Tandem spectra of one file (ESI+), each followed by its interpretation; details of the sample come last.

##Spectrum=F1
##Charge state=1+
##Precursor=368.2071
101.060	100% C5H9O2+
333.170	21% C19H25O5+ (loss of H2O + NH3)
351.181	18% C19H27O6+ (loss of NH3)
287.165	11% C18H23O3+ (loss of CH7NO3)
305.176	10% C18H25O4+ (loss of CH5NO2)
315.160	10% C19H23O4+ (loss of 2 H2O + NH3)
351.144	7%
259.170	6% C17H23O2+
333.207	5%
273.149	5% C17H21O3+ (loss of C2H9NO3)
333.133	5%
291.160	5% C17H23O4+ (loss of C2H7NO2)
269.154	4% C18H21O2+ (loss of CH9NO4)
319.155	4% C18H23O5+ (loss of CH7NO)
245.154	4% C16H21O2+
315.197	4%
231.138	4% C15H19O2+
368.210	4% C19H30NO6+ precursor
305.139	4%
133.101	4%
301.144	4%
255.139	3%
241.159	3%
227.143	3%
107.086	3%
225.162	3%
259.133	3%
145.101	3%
121.101	3%
123.081	3%
171.117	3%
157.100	3%
119.085	3%
203.107	2%
297.149	2%
117.091	2%
$$$$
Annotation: C19H30NO6+; most likely C19H26O6 as [M+NH4]+. No structure assigned. Observed at 7.3 min.

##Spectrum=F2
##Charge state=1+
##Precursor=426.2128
391.175	100% C21H27O7+ (loss of H2O + NH3)
409.186	53% C21H29O8+ (loss of NH3)
363.181	46% C20H27O6+ (loss of CH5NO2)
345.170	44% C20H25O5+ (loss of CH7NO3)
331.155	44% C19H23O5+ (loss of C2H9NO3)
373.164	43% C21H25O6+ (loss of 2 H2O + NH3)
313.144	36% C19H21O4+
373.202	36%
377.160	36% C20H25O7+ (loss of CH7NO)
359.149	35% C20H23O6+ (loss of CH9NO2)
391.214	34%
285.149	31% C18H21O3+
345.207	31%
327.159	26% C20H23O4+ (loss of CH9NO4)
349.165	24% C19H25O6+ (loss of C2H7NO2)
271.134	24%
299.165	23% C19H23O3+
327.196	21%
119.086	21% C9H11+
317.175	20% C19H25O4+
355.192	20%
313.180	20% C20H25O3+
215.107	19% C14H15O2+
133.101	19% C10H13+
257.154	19% C17H21O2+
157.102	18% C12H13+
107.086	18% C8H11+
225.129	18%
121.101	17% C9H13+
145.101	17% C11H13+
341.139	17% C20H21O5+ (loss of CH11NO3)
303.159	17% C18H23O4+
135.081	17% C9H11O+
187.112	17% C13H15O+
123.080	17% C8H11O+
243.138	17% C16H19O2+
$$$$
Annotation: C21H32NO8+; most likely C21H28O8 as [M+NH4]+. No structure assigned. Observed at 7.3 min.

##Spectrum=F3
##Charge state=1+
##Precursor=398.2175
363.181	100% C20H27O6+ (loss of H2O + NH3)
345.170	62% C20H25O5+ (loss of 2 H2O + NH3)
381.192	61% C20H29O7+ (loss of NH3)
317.175	55% C19H25O4+ (loss of CH7NO3)
99.044	48% C5H7O2+
335.186	43% C19H27O5+ (loss of CH5NO2)
303.160	42% C18H23O4+ (loss of C2H9NO3)
321.171	32% C18H25O5+ (loss of C2H7NO2)
331.155	32% C19H23O5+ (loss of CH9NO2)
349.165	31% C19H25O6+ (loss of CH7NO)
381.153	31%
285.149	31% C18H21O3+
363.143	30%
335.148	25%
349.128	24%
299.165	24% C19H23O3+ (loss of CH9NO4)
243.138	23%
317.138	22% C18H21O5+ (loss of C2H11NO2)
303.123	21% C17H19O5+ (loss of C3H13NO2)
257.155	21% C17H21O2+
289.144	20% C17H21O4+
327.160	19% C20H23O4+ (loss of H9NO3)
119.086	19% C9H11+
89.060	19% C4H9O2+
217.122	18% C14H17O2+
159.117	18% C12H15+
271.133	18% C17H19O3+
229.123	18%
275.163	18%
107.086	18% C8H11+
275.131	17%
135.081	17% C9H11O+
267.139	17% C18H19O2+
145.101	17% C11H13+
271.167	17%
257.117	17%
$$$$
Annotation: C20H32NO7+; most likely C20H28O7 as [M+NH4]+. No structure assigned. Observed at 7.3 min.

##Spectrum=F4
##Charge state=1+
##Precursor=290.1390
209.096	100% C15H13O+ (loss of CH7NO3)
273.112	65% C16H17O4+ (loss of NH3)
227.107	31% C15H15O2+ (loss of CH5NO2)
133.029	18% C8H5O2+
255.102	13% C16H15O3+ (loss of H2O + NH3)
135.044	7% C8H7O2+
290.140	6% C16H20NO4+ precursor
193.101	5% C15H13+ (loss of CH7NO4)
211.112	2%
181.102	2%
194.073	2%
237.091	1%
159.044	1%
181.122	1%
181.086	1%
93.070	1%
183.117	1%
222.158	1%
244.142	1%
$$$$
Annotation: C16H20NO4+; most likely C16H16O4 as [M+NH4]+. No structure assigned. Observed at 7.4 min.

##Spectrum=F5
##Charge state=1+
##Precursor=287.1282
223.112	100% C16H15O+ (loss of CH2O2 + H2O)
143.118	99%
83.086	69% C6H11+
101.096	35% C6H13O+
225.128	31% C16H17O+ (loss of CH2O3)
147.044	31% C9H7O2+
119.107	27%
241.123	24% C16H17O2+ (loss of CH2O2)
287.129	22% C17H19O4+ precursor
269.118	21% C17H17O3+ (loss of H2O)
149.060	20% C9H9O2+
197.133	15% C15H17+ (loss of C2H2O4)
208.089	13% C15H12O+•
126.092	11%
243.207	9%
149.096	6% C10H13O+
195.117	6% C15H15+ (loss of C2H4O4)
155.086	6% C12H11+
107.086	6% C8H11+
81.070	6% C6H9+
98.097	5%
207.117	5% C16H15+ (loss of CH4O4)
177.092	5% C11H13O2+
269.154	5%
197.096	5% C14H13O+ (loss of C3H6O3)
145.101	5% C11H13+
95.086	5% C7H11+
119.086	5% C9H11+
105.070	5% C8H9+
237.113	5% C13H17O4+ (loss of C4H2)
93.070	4% C7H9+
213.128	4% C15H17O+ (loss of C2H2O3)
209.118	4%
227.145	4%
135.081	4% C9H11O+
187.111	4%
$$$$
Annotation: Ion formula C17H19O4+; adduct and structure open. Observed at 7.4 min.

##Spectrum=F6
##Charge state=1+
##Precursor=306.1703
289.144	100% C17H21O4+ (loss of NH3)
271.133	62% C17H19O3+ (loss of H2O + NH3)
225.128	50% C16H17O+ (loss of CH7NO3)
243.138	33% C16H19O2+ (loss of CH5NO2)
197.133	18% C15H17+
207.117	15% C16H15+ (loss of CH9NO4)
93.070	10% C7H9+
105.070	9% C8H9+
306.170	9% C17H24NO4+ precursor
151.076	9% C9H11O2+
215.143	8% C15H19O+ (loss of C2H5NO3)
147.044	8% C9H7O2+
253.122	6% C17H17O2+ (loss of 2 H2O + NH3)
81.070	6% C6H9+
143.086	6% C11H11+
119.049	4% C8H7O+
199.148	4% C15H19+
157.101	4%
107.086	4%
197.096	3%
155.086	3%
121.065	3%
95.086	2%
133.065	2%
227.144	2%
209.133	2%
149.060	2%
211.112	2%
123.080	1%
163.076	1%
183.080	1%
210.104	1%
183.117	1%
171.080	1%
97.065	1%
91.054	1%
$$$$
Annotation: C17H24NO4+; most likely C17H20O4 as [M+NH4]+. No structure assigned. Observed at 7.4 min.

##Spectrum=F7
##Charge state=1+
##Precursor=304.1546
223.112	100% C16H15O+ (loss of CH7NO3)
287.128	87% C17H19O4+ (loss of NH3)
269.117	57% C17H17O3+ (loss of H2O + NH3)
225.128	40% C16H17O+ (loss of CH5NO3)
241.122	29% C16H17O2+ (loss of CH5NO2)
147.044	27% C9H7O2+
149.060	15% C9H9O2+
197.133	11% C15H17+
304.155	5% C17H22NO4+ precursor
208.088	5%
207.117	4% C16H15+ (loss of CH7NO4)
197.096	3%
251.107	3%
155.086	2%
195.117	2%
173.060	2%
237.112	1%
105.070	1%
161.060	1%
$$$$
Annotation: C17H22NO4+; most likely C17H18O4 as [M+NH4]+. No structure assigned. Observed at 7.4 min.

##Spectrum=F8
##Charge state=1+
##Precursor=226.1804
226.180	100% C13H24NO2+ precursor
180.175	81% C12H22N+ (loss of CH2O2)
163.148	39% C12H19+ (loss of CH5NO2)
81.070	30% C6H9+
83.086	27% C6H11+
95.086	26% C7H11+
107.086	22% C8H11+
121.101	19% C9H13+
97.101	19% C7H13+
208.170	17% C13H22NO+ (loss of H2O)
181.159	13% C12H21O+ (loss of CH3NO)
93.070	13% C7H9+
173.133	11% C13H17+ (loss of 2 H2O + NH3)
198.185	10%
124.112	9% C8H14N+
97.065	8% C6H9O+
111.081	8% C7H11O+
79.054	7% C6H7+
138.128	7% C9H16N+ (loss of C4H8O2)
100.076	6% C5H10NO+
109.101	6% C8H13+
114.091	6% C6H12NO+
135.117	6% C10H15+ (loss of C3H9NO2)
110.097	5% C7H12N+
131.086	5% C10H11+ (loss of C3H13NO2)
190.159	5% C13H20N+ (loss of 2 H2O)
125.096	5% C8H13O+
86.060	4%
123.117	3% C9H15+
128.107	3% C7H14NO+ (loss of C6H10O)
149.133	3% C11H17+ (loss of C2H7NO2)
96.081	3% C6H10N+
85.065	3% C5H9O+
209.154	2% C13H21O2+ (loss of NH3)
84.081	2% C5H10N+
191.143	2% C13H19O+ (loss of H2O + NH3)
$$$$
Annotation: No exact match. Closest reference: Brassylic acid, O=C(O)CCCCCCCCCCCC(=O)O ([M+H-H2O]+ 227.1642), shifted by -0.9840 (+HN -O). Ion formula C13H24NO2+. Most simply O replaced by NH (such as acid to amide), position undetermined. The scaffold is a hypothesis. Observed at 7.4 min.

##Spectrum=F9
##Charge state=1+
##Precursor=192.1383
192.138	100% C12H18NO+ precursor
119.049	77% C8H7O+ (piece *C(=O)c1cccc(C)c1)
100.076	15% C5H10NO+ (piece *C(=O)N(CC)CC)
91.054	3%
109.065	2%
$$$$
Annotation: [M+H]+ of C12H17NO: DEET, CCN(CC)C(=O)c1cccc(C)c1. Observed at 7.5 min.
Possible structures for C12H17NO [M+H]+ (probability): 94% DEET, CCN(CC)C(=O)c1cccc(C)c1; 6% not listed

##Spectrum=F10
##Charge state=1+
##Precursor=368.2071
333.171	100% C19H25O5+ (loss of H2O + NH3)
351.182	75% C19H27O6+ (loss of NH3)
305.176	48%
287.165	43% C18H23O3+ (loss of CH7NO3)
315.160	42% C19H23O4+ (loss of 2 H2O + NH3)
319.156	27%
351.144	26%
273.150	24% C17H21O3+ (loss of C2H9NO3)
101.060	24% C5H9O2+
333.207	24%
245.154	23% C16H21O2+
259.170	22% C17H23O2+
315.197	20%
291.161	19%
269.155	17% C18H21O2+ (loss of CH9NO4)
301.145	16%
227.144	16% C16H19O+
333.134	15%
255.138	15% C17H19O2+
133.101	14% C10H13+
241.159	14% C17H21O+
305.139	14% C17H21O5+ (loss of C2H9NO)
368.212	13%
171.117	13% C13H15+
231.138	12% C15H19O2+
173.132	12% C13H17+
107.086	12% C8H11+
289.181	12% C18H25O3+ (loss of CH5NO3)
159.117	12% C12H15+
259.134	12% C16H19O3+
109.101	12% C8H13+
187.112	11% C13H15O+
95.086	11% C7H11+
145.101	11% C11H13+
205.123	11% C13H17O2+
243.138	10% C16H19O2+
$$$$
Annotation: C19H30NO6+; most likely C19H26O6 as [M+NH4]+. No structure assigned. Observed at 7.5 min.

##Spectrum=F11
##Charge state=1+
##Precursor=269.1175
223.112	100% C16H15O+ (loss of CH2O2)
147.044	68% C9H7O2+
208.089	28% C15H12O+•
149.060	21% C9H9O2+
269.116	11% C17H17O3+ precursor
241.122	9% C16H17O2+ (loss of CO)
173.060	9% C11H9O2+ (loss of C6H8O)
225.128	9% C16H17O+ (loss of CO2)
251.165	8%
121.101	8% C9H13+
177.091	7% C11H13O2+ (loss of C6H4O)
149.096	7% C10H13O+
195.117	7% C15H15+ (loss of C2H2O3)
81.070	7% C6H9+
191.106	6%
107.086	6% C8H11+
219.138	6%
105.070	5% C8H9+
251.107	5% C17H15O2+ (loss of H2O)
95.086	5% C7H11+
123.081	5% C8H11O+
173.133	5%
197.097	5% C14H13O+ (loss of C3H4O2)
233.154	5%
155.086	5% C12H11+
135.080	5% C9H11O+
191.143	5%
145.102	5% C11H13+
159.117	4%
205.123	4%
131.086	4% C10H11+
109.101	4%
109.065	4% C7H9O+
209.117	4%
133.101	4% C10H13+
93.070	4% C7H9+
$$$$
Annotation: Ion formula C17H17O3+; adduct and structure open. Observed at 7.6 min.

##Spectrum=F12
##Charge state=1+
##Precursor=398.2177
363.181	100% C20H27O6+ (loss of H2O + NH3)
345.171	67% C20H25O5+ (loss of 2 H2O + NH3)
317.176	60% C19H25O4+ (loss of CH7NO3)
381.192	54% C20H29O7+ (loss of NH3)
335.186	54% C19H27O5+ (loss of CH5NO2)
143.107	52% C8H15O2+
303.160	42% C18H23O4+ (loss of C2H9NO3)
349.166	37%
285.150	36% C18H21O3+
321.171	34%
331.155	34% C19H23O5+ (loss of CH9NO2)
117.091	32% C6H13O2+
257.154	30% C17H21O2+
381.153	30%
299.165	28% C19H23O3+ (loss of CH9NO4)
313.145	23%
363.143	23%
243.138	23%
275.162	23%
133.101	22% C10H13+
107.086	21% C8H11+
335.149	21% C18H23O6+ (loss of C2H9NO)
229.123	21%
121.101	21% C9H13+
317.139	21% C18H21O5+ (loss of C2H11NO2)
349.128	21%
95.086	21% C7H11+
289.145	20% C17H21O4+
271.167	19%
159.117	19% C12H15+
123.080	18% C8H11O+
271.134	18% C17H19O3+
149.096	18% C10H13O+
275.129	18%
187.112	18% C13H15O+
81.070	18% C6H9+
$$$$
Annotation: C20H32NO7+; most likely C20H28O7 as [M+NH4]+. No structure assigned. Observed at 7.6 min.

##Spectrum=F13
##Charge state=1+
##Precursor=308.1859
291.159	100% C17H23O4+ (loss of NH3)
273.149	40% C17H21O3+ (loss of H2O + NH3)
245.154	34% C16H21O2+ (loss of CH5NO2)
153.091	29% C9H13O2+
227.143	14% C16H19O+ (loss of CH7NO3)
151.076	11% C9H11O2+
157.123	9% C9H17O2+
93.070	8% C7H9+
217.159	8% C15H21O+ (loss of C2H5NO3)
308.185	8% C17H26NO4+ precursor
291.215	5%
107.086	4% C8H11+
115.075	4% C6H11O2+
171.081	4%
99.081	3%
81.070	3%
199.148	3%
255.138	3%
123.081	2%
177.092	2%
165.091	2%
135.081	2%
117.091	2%
201.164	2%
229.160	1%
125.096	1%
97.065	1%
105.070	1%
109.101	1%
95.086	1%
173.096	1%
189.091	1%
101.096	1%
$$$$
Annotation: C17H26NO4+; most likely C17H22O4 as [M+NH4]+. No structure assigned. Observed at 7.6 min.

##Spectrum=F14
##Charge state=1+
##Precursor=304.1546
287.128	100% C17H19O4+ (loss of NH3)
223.112	86% C16H15O+ (loss of CH7NO3)
269.117	52% C17H17O3+ (loss of H2O + NH3)
147.044	52% C9H7O2+
241.122	47% C16H17O2+ (loss of CH5NO2)
149.060	16% C9H9O2+
225.128	12% C16H17O+ (loss of CH5NO3)
197.132	8% C15H17+
208.088	4%
173.060	4% C11H9O2+
304.155	4% C17H22NO4+ precursor
251.107	3%
197.096	2%
195.117	2%
161.060	2%
207.117	2%
155.086	1%
81.070	1%
$$$$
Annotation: C17H22NO4+; most likely C17H18O4 as [M+NH4]+. No structure assigned. Observed at 7.6 min.

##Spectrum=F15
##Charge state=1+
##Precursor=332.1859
332.187	100% C19H26NO4+ precursor
156.066	35% C7H10NO3+
287.128	28% C17H19O4+ (loss of C2H7N)
223.113	13%
290.160	11%
269.116	10%
265.144	10% C15H21O4+ (loss of C4H5N)
188.092	9% C8H14NO4+
241.124	9% C16H17O2+ (loss of C3H9NO2)
147.044	9% C9H7O2+
314.179	6%
149.060	6% C9H9O2+
237.149	5% C14H21O3+ (loss of C5H5NO)
95.085	5% C7H11+
198.076	5% C9H12NO4+
93.070	4% C7H9+
121.101	4% C9H13+
184.061	4% C8H10NO4+
283.154	4%
219.138	4% C14H19O2+
119.086	4% C9H11+
81.070	4% C6H9+
133.101	4% C10H13+
123.080	4% C8H11O+
135.081	4% C9H11O+
159.117	4% C12H15+
225.127	3% C16H17O+
115.076	3% C6H11O2+
109.101	3% C8H13+
297.171	3%
216.087	3%
145.101	3% C11H13+
283.118	3%
137.096	3% C9H13O+
97.065	3% C6H9O+
247.134	3% C15H19O3+ (loss of C4H7NO)
$$$$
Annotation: Ion formula C19H26NO4+; adduct and structure open. Observed at 7.6 min.

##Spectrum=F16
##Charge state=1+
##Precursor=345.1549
155.071	100% C8H11O3+
173.081	69% C8H13O4+
345.156	56% C16H25O8+ precursor
217.107	30% C10H17O5+
111.044	19% C6H7O2+
83.049	11% C5H7O+
129.055	7% C6H9O3+
101.060	6% C5H9O2+
127.076	6% C7H11O2+
327.159	6%
157.014	6% C6H5O5+
299.164	4%
281.153	4%
95.086	4%
107.086	4%
113.060	4%
81.070	4%
113.023	3%
199.097	3%
139.003	3%
83.086	3%
119.086	3%
327.090	3%
111.080	3%
204.138	3%
93.070	3%
85.065	3%
137.060	3%
327.196	3%
129.019	3%
109.065	3%
161.096	3%
95.049	3%
267.138	3%
197.133	3%
135.081	3%
$$$$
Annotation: Ion formula C16H25O8+; adduct and structure open. Observed at 7.6 min.

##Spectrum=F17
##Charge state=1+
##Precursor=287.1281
223.112	100% C16H15O+ (loss of CH2O2 + H2O)
147.044	66% C9H7O2+
241.123	38% C16H17O2+ (loss of CH2O2)
287.128	27% C17H19O4+ precursor
149.060	26% C9H9O2+
269.118	21% C17H17O3+ (loss of H2O)
225.128	17% C16H17O+ (loss of CH2O3)
208.089	13% C15H12O+•
197.133	12% C15H17+ (loss of C2H2O4)
177.091	9% C11H13O2+
209.117	7%
173.060	6% C11H9O2+
93.070	6% C7H9+
135.081	5% C9H11O+
105.070	5% C8H9+
107.086	5% C8H11+
195.117	5% C15H15+ (loss of C2H4O4)
95.086	5% C7H11+
81.070	5% C6H9+
155.086	5% C12H11+
251.107	5% C17H15O2+ (loss of 2 H2O)
197.097	5% C14H13O+ (loss of C3H6O3)
131.086	4% C10H11+
149.097	4% C10H13O+
207.118	4%
213.128	4%
205.086	4%
269.153	3%
119.086	3%
157.101	3%
121.101	3%
161.060	3%
133.101	3%
241.158	3%
227.145	3%
159.117	3%
$$$$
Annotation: Ion formula C17H19O4+; adduct and structure open. Observed at 7.6 min.

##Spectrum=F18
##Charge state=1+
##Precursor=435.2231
129.018	100% C5H5O4+
115.076	56% C6H11O2+
185.081	42% C9H13O4+
157.013	11% C6H5O5+
217.035	8% C8H9O7+
203.091	7% C9H15O5+
139.003	6%
243.086	5% C11H15O6+
111.008	4% C5H3O3+
303.144	3%
133.086	2%
147.029	2%
201.076	2%
211.061	1%
$$$$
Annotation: C20H35O10+; most likely C20H34O10 as [M+H]+. No structure assigned. Observed at 7.6 min.

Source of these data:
Source given for the study: environmental samples
Mass spectrometer: Q Exactive
Study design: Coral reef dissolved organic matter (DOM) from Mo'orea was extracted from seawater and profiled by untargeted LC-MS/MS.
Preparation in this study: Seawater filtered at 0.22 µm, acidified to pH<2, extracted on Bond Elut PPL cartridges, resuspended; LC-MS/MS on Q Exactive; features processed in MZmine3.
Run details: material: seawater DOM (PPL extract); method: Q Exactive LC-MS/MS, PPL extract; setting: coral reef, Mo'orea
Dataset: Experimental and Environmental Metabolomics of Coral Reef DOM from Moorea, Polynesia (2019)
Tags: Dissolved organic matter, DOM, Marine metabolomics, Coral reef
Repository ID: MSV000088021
